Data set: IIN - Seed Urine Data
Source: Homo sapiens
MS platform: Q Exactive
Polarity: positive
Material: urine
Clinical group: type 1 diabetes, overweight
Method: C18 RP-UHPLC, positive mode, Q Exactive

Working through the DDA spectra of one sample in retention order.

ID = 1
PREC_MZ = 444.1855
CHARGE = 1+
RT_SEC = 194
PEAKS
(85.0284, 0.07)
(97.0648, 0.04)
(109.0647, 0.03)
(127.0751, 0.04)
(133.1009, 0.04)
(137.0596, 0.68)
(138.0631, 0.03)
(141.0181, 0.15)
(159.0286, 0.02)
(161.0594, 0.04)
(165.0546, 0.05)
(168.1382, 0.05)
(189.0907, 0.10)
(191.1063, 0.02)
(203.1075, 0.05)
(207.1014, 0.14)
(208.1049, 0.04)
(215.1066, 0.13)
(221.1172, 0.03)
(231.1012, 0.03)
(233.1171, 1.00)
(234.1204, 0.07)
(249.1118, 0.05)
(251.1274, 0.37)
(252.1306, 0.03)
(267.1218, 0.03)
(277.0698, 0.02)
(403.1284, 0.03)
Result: Fragment formulas: 251.1274 C14H19O4+, 233.1171 C14H17O3+, 215.1066 C14H15O2+, 207.1014 C12H15O3+, 141.0181 C6H5O4+, 137.0596 C8H9O2+. Ion C20H30NO10+, likely [M+NH4]+ of C20H26O10; structure open. Likely class: Organooxygen compounds.
Candidates for C20H26O10 [M+NH4]+, with the chance of each: 0.14 delta-CEHC glucuronide, Cc1cc(OC2OC(C(=O)O)C(O)C(O)C2O)cc2c1OC(C)(CCC(=O)O)CC2 | 0.86 other

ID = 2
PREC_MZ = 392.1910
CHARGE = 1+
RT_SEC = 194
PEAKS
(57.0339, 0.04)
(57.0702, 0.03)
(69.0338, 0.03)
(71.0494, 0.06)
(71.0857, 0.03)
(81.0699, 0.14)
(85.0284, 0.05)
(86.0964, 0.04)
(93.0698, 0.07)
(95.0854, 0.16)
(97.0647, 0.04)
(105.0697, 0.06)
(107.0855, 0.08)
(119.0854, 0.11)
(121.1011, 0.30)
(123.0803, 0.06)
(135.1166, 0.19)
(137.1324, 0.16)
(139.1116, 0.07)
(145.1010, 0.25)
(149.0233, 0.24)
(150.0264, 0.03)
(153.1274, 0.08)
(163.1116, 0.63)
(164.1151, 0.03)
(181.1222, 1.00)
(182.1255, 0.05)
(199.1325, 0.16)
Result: Main product ions: 181.1222 C11H17O2+, 163.1116 C11H15O+, 149.0233 C8H5O3+, 145.1010 C11H13+, 135.1166 C10H15+, 121.1011 C9H13+. Ion C17H30NO9+, likely [M+NH4]+ of C17H26O9; structure open.

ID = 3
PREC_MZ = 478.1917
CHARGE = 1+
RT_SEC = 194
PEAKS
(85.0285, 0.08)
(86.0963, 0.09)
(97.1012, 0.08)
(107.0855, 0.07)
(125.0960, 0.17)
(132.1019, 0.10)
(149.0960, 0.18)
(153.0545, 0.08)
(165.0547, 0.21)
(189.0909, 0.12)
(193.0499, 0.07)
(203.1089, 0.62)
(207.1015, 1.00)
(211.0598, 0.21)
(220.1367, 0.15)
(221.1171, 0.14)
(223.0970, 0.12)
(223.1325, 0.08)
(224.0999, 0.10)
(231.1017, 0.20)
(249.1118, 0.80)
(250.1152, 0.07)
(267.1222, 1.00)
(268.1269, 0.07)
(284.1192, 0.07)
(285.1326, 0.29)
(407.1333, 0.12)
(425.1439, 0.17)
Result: Fragment formulas: 267.1222 C14H19O5+, 207.1015 C12H15O3+. Ion C20H32NO12+, likely [M+NH4]+ of C20H28O12; structure open.

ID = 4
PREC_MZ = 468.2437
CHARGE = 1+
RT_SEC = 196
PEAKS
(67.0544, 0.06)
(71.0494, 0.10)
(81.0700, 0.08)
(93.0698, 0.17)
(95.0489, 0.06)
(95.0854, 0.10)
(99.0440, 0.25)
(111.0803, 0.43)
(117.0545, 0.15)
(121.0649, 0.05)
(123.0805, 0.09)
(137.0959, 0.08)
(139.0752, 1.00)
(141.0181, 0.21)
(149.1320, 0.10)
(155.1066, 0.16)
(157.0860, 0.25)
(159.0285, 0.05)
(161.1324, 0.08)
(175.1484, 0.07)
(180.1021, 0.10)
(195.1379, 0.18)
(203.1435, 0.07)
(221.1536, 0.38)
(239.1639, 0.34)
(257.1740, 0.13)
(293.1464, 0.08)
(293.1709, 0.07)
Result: Fragment formulas: 139.0752 C8H11O2+, 111.0803 C7H11O+. Ion C20H38NO11+, likely [M+NH4]+ of C20H34O11; structure open.

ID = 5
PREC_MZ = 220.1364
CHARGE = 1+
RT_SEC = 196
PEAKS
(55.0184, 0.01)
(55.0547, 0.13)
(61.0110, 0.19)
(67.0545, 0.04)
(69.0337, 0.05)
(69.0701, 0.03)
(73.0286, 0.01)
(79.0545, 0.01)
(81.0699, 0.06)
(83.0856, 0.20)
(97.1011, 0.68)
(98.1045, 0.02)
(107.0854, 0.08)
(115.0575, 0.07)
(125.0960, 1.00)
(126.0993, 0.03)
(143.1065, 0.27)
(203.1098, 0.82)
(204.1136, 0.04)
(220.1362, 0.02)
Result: Assigned ions: 203.1098 C10H19O2S+, 143.1065 C8H15O2+, 125.0960 C8H13O+, 97.1011 C7H13+, 83.0856 C6H11+, 61.0110 C2H5S+. Ion formula C10H22NO2S+; adduct and structure open. Likely class: Lactones.

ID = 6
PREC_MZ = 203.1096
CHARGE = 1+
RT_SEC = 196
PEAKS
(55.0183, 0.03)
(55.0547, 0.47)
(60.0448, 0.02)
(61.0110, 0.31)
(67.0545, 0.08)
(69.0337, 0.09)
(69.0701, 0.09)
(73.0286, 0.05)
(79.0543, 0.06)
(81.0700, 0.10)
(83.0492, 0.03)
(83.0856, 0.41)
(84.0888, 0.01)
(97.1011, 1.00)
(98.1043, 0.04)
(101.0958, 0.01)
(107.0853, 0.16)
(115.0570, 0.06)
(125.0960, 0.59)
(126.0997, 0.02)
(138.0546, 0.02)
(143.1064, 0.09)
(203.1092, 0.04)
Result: Fragments: 125.0960 C8H13O+, 97.1011 C7H13+, 83.0856 C6H11+, 55.0547 C4H7+. Ion formula C10H19O2S+; adduct and structure open.

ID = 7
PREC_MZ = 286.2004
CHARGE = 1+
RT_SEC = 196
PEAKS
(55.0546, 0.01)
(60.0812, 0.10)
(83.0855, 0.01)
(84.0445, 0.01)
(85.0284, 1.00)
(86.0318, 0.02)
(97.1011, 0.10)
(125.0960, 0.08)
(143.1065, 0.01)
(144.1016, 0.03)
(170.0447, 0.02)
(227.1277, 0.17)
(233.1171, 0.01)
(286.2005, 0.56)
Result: Fragment formulas: 227.1277 C12H19O4+, 97.1011 C7H13+, 85.0284 C4H5O2+. Ion formula C15H28NO4+; adduct and structure open. Likely class: Fatty Acyls.

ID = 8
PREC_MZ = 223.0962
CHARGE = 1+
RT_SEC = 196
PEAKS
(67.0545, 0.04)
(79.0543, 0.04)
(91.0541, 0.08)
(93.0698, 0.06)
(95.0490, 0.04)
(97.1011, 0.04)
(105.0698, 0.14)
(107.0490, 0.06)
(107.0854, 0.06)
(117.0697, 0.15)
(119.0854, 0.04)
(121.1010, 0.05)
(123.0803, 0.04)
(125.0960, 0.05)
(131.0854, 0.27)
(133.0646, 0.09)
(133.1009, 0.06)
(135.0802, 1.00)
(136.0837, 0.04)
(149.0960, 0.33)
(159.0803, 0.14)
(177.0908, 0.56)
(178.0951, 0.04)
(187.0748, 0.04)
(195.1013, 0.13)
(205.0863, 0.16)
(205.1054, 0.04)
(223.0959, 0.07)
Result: Assigned ions: 177.0908 C11H13O2+, 149.0960 C10H13O+, 135.0802 C9H11O+. Ion formula C12H15O4+; adduct and structure open.

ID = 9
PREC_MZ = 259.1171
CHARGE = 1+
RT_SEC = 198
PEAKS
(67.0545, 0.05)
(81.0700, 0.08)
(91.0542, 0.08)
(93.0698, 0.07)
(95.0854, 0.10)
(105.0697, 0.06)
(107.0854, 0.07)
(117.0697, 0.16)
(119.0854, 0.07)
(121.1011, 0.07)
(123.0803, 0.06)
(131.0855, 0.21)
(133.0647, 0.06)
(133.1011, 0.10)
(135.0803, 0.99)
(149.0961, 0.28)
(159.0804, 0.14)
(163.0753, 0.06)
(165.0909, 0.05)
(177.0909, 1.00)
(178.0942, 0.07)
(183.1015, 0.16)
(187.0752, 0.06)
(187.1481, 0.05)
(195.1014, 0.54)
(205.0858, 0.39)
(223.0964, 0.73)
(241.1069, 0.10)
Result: Main product ions: 223.0964 C12H15O4+, 195.1014 C11H15O3+, 177.0909 C11H13O2+, 135.0803 C9H11O+. Ion C12H19O6+, likely [M+H]+ of C12H18O6; structure open.

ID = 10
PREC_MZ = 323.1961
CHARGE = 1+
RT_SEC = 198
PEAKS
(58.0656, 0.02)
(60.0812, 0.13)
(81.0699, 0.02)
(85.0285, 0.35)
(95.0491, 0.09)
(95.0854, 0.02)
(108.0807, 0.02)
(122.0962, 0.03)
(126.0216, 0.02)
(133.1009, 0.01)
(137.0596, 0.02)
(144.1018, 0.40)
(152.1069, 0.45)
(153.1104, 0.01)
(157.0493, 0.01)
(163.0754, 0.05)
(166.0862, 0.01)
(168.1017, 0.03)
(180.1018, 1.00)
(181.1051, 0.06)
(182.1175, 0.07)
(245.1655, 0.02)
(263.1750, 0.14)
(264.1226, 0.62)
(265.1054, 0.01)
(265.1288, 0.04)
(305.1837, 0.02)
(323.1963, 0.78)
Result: Fragment formulas: 264.1226 C14H18NO4+, 180.1018 C10H14NO2+, 152.1069 C9H14NO+. Ion C17H27N2O4+, likely [M+H]+ of C17H26N2O4; structure open.
Candidates for C17H26N2O4 [M+H]+, with the chance of each: 0.17 CCCCc1ccc(C(=O)OC(CC(=O)[O-])C[N+](C)(C)C)nc1 (in silico) | 0.83 other

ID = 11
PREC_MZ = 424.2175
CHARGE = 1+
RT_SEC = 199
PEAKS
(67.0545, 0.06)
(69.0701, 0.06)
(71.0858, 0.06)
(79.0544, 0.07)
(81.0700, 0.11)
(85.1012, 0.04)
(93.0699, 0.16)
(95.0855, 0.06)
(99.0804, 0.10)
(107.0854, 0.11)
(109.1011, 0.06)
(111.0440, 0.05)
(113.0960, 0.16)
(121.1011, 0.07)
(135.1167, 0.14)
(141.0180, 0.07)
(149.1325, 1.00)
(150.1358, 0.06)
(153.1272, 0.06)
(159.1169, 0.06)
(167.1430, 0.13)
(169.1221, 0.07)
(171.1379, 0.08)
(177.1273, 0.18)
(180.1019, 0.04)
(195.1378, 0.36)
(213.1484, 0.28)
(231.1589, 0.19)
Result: Fragment formulas: 213.1484 C12H21O3+, 195.1378 C12H19O2+, 149.1325 C11H17+. Ion C18H34NO10+, likely [M+NH4]+ of C18H30O10; structure open.

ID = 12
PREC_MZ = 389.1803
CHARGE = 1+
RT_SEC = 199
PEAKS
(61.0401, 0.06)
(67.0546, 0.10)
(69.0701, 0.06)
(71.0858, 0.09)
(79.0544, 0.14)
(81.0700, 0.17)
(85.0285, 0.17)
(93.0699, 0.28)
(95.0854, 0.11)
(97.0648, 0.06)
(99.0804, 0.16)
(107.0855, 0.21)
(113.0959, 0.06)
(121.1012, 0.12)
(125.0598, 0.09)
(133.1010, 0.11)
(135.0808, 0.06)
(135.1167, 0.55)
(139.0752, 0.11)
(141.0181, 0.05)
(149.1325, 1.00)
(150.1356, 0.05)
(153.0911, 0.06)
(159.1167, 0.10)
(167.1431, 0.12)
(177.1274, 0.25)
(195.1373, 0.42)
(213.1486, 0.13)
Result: Fragments: 195.1373 C12H19O2+, 149.1325 C11H17+, 135.1167 C10H15+, 93.0699 C7H9+. Ion formula C18H29O9+; adduct and structure open.

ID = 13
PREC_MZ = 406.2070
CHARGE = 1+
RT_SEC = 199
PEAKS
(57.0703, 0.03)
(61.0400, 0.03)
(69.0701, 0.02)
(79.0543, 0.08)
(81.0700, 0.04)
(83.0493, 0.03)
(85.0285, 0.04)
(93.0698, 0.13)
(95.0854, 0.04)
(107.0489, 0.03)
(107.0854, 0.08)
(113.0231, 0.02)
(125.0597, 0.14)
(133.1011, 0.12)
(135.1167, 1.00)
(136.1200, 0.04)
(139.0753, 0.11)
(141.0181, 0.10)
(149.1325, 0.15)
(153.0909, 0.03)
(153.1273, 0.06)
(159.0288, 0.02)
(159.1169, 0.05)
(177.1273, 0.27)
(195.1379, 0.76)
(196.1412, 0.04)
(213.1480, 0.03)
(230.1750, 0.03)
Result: Fragment formulas: 195.1379 C12H19O2+, 177.1273 C12H17O+, 149.1325 C11H17+, 135.1167 C10H15+, 125.0597 C7H9O2+, 93.0698 C7H9+. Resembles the [M+NH4]+ spectrum of 2-[2-[(Z)-pent-2-enyl]-3-[3,4,5-trihydroxy-6-(hydroxymethyl)oxan-2-yl]oxycyclopentyl]acetic acid (CCC=CCC1C(CC(=O)O)CCC1OC1OC(CO)C(O)C(O)C1O, m/z 392.2279); the precursor differs by +O -H2. 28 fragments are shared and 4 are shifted. So [M+NH4]+ of C18H28O9. Most simply CH2 oxidized to a carbonyl, position undetermined. The formula is firmer than the structure.

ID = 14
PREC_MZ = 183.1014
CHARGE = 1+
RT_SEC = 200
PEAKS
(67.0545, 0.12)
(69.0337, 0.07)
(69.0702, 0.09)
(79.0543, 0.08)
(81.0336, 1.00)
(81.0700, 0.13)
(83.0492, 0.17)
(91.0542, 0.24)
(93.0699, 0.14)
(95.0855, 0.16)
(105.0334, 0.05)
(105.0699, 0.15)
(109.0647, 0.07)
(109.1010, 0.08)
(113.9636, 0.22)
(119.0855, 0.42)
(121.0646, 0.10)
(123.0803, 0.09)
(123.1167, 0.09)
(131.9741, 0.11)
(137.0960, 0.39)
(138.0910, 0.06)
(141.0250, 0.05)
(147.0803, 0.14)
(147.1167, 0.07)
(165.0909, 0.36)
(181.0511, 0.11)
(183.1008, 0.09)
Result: Ion formula C10H15O3+; adduct and structure open.

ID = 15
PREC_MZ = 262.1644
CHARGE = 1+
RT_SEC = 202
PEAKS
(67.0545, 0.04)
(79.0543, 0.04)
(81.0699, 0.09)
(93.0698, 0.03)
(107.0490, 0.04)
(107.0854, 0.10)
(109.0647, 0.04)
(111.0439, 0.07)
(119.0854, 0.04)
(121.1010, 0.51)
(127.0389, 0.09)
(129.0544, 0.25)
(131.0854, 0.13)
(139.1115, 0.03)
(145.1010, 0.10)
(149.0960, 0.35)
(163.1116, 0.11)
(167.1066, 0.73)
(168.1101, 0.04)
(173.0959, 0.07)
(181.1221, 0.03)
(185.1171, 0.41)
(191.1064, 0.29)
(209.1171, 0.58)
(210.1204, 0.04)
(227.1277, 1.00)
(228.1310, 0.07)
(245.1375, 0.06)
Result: Assigned ions: 227.1277 C12H19O4+, 167.1066 C10H15O2+. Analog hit: a known compound | CCCCCCC(C(=O)O)C(O)CC(=O)O | [M+NH4]+ | delta +12.0000 | +C. (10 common, 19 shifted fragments) Likely C12H20O5, observed as [M+NH4]+. The link is tentative.

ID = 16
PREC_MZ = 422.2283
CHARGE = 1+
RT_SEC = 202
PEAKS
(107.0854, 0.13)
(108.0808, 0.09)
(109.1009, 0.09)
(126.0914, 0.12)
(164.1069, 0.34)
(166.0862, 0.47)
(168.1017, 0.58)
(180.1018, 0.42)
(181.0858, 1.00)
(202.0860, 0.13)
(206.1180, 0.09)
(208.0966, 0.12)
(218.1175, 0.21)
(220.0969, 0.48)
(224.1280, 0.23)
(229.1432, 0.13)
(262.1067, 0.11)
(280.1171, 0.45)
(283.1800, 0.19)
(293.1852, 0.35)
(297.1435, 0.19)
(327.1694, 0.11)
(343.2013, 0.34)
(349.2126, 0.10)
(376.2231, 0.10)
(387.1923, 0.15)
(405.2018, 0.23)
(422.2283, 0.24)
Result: Main product ions: 220.0969 C12H14NO3+, 181.0858 C10H13O3+, 168.1017 C9H14NO2+, 166.0862 C9H12NO2+. C21H32N3O6+ fits the precursor and fragments; [M+H]+ of C21H31N3O6. Structure not assigned.

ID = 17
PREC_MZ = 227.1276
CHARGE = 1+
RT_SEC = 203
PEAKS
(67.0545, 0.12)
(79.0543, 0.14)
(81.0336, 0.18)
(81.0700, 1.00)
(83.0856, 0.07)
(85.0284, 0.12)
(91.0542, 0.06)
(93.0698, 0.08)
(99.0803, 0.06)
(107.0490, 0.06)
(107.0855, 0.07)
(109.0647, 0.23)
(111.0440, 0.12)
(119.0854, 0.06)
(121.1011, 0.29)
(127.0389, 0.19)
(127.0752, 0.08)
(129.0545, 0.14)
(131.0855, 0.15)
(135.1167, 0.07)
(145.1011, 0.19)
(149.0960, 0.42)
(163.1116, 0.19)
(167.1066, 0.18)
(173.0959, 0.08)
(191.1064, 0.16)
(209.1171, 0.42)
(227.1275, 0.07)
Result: Fragment formulas: 149.0960 C10H13O+, 81.0700 C6H9+. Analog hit: a known compound | CC(=O)CCCCC(=O)CCCCC(=O)O | [M+H-H2O]+ | delta +15.9949 | +O. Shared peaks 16, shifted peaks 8. That gives C12H19O4+. The formula is firmer than the structure. May be an in-source fragment of 15.

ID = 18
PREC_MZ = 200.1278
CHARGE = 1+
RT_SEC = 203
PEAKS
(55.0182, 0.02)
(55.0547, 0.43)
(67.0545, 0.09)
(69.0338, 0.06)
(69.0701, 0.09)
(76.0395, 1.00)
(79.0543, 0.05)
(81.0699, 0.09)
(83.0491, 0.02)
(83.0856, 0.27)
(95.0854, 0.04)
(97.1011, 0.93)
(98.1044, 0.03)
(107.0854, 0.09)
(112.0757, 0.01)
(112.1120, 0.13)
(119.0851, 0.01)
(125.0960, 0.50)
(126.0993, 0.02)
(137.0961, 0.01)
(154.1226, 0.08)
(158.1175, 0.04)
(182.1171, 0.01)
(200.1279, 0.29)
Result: Fragments: 125.0960 C8H13O+, 97.1011 C7H13+, 76.0395 C2H6NO2+. Ion formula C10H18NO3+; adduct and structure open. Likely class: Carboxylic acids and derivatives.

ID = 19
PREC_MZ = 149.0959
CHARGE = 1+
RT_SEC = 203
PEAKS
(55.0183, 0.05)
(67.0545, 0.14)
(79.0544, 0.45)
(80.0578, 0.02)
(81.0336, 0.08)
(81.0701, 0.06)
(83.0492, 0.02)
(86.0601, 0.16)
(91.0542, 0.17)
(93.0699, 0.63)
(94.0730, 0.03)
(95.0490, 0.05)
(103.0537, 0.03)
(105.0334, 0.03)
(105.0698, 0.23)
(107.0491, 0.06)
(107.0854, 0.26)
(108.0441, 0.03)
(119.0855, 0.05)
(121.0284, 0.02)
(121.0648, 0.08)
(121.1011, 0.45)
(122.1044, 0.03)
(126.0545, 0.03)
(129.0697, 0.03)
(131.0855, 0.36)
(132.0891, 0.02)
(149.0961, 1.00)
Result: Fragments: 121.1011 C9H13+, 93.0699 C7H9+. Ion formula C10H13O+; adduct and structure open.

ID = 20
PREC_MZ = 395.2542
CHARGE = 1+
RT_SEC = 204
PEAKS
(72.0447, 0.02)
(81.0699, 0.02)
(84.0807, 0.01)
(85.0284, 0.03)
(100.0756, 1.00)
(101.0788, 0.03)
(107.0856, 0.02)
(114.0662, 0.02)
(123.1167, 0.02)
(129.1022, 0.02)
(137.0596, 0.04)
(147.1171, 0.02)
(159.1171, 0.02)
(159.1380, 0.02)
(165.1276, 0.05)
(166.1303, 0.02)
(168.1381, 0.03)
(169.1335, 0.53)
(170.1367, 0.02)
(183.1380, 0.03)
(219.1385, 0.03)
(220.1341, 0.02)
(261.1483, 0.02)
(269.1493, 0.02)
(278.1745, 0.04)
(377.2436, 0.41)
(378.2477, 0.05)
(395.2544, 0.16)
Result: Peaks explained: 377.2436 C21H33N2O4+, 169.1335 C9H17N2O+, 100.0756 C5H10NO+. Tentative composition C21H35N2O5+.

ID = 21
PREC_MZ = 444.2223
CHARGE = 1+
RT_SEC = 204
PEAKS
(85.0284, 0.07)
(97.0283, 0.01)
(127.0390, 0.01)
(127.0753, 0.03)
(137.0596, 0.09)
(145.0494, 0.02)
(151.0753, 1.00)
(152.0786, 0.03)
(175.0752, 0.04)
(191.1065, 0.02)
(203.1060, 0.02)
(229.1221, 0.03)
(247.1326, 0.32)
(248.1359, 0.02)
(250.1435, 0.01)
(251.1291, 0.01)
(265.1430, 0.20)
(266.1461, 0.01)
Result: Main product ions: 265.1430 C15H21O4+, 247.1326 C15H19O3+, 151.0753 C9H11O2+. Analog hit: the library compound | COc1c(CCC(=O)O)cccc1OC1OC(CO)C(O)C(O)C1O | [M+NH4]+ | delta +68.0626 | +C5H8. 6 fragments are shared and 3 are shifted. Likely C21H30O9, observed as [M+NH4]+. The link is tentative.

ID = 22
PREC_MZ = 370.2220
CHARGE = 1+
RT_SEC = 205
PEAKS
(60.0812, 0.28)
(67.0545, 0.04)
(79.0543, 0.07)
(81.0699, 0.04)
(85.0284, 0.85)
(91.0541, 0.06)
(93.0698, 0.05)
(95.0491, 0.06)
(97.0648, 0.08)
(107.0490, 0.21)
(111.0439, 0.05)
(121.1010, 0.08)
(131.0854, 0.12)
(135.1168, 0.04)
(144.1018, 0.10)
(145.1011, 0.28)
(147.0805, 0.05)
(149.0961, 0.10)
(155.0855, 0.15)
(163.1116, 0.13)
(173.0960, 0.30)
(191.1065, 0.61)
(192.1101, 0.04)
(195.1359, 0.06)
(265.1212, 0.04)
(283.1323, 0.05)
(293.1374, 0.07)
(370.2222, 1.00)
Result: Fragment formulas: 191.1065 C12H15O2+, 173.0960 C12H13O+, 145.1011 C11H13+, 107.0490 C7H7O+, 85.0284 C4H5O2+, 60.0812 C3H10N+. Lipid: CAR 12:3;O2 (C19H31NO6, [M+H]+).
